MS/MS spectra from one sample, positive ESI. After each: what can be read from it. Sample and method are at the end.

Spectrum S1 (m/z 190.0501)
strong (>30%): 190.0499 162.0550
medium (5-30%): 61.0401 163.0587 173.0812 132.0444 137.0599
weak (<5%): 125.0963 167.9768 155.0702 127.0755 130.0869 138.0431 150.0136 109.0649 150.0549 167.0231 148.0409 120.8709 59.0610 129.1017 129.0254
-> Ion formula C10H8NO3+; adduct and structure open. Possibly formed in the source. Estimated probability 1.00. It comes off at 1.2 min.
Annotated peaks: 190.0499 precursor | 162.0550 C9H8NO2+ (loss of CO) | 132.0444 C8H6NO+ (loss of C2H2O2)

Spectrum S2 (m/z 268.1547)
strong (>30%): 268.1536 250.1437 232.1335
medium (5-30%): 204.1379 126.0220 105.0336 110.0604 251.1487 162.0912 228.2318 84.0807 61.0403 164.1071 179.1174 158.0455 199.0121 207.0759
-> Ion formula probably C14H22NO4+. Estimated probability 0.81. It comes off at 1.3 min.
Annotated peaks: 268.1536 precursor | 250.1437 C14H20NO3+ (loss of H2O) | 232.1335 C14H18NO2+ (loss of 2 H2O) | 204.1379 C13H18NO+ (loss of CH2O2 + H2O) | 164.1071 C10H14NO+ | 162.0912 C10H12NO+ | 158.0455 C6H8NO4+ | 110.0604 C6H8NO+ | 105.0336 C7H5O+ | 84.0807 C5H10N+

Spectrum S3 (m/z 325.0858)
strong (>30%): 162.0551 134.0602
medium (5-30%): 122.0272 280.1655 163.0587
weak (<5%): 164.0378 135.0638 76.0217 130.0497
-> C14H17N2O5S+; most likely C14H16N2O5S as [M+H]+. No structure assigned. Likely class: Carboxylic acids and derivatives. Estimated probability 0.93. It comes off at 1.6 min.
Annotated peaks: 162.0551 C9H8NO2+ | 134.0602 C8H8NO+ | 122.0272 C3H8NO2S+

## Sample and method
Organism: Rattus norvegicus
Acquired on: Q Exactive
Preparation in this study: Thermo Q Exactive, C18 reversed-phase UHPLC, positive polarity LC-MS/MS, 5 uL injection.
Material: urine
Method: C18 RP-UHPLC, Q Exactive, positive mode
MassIVE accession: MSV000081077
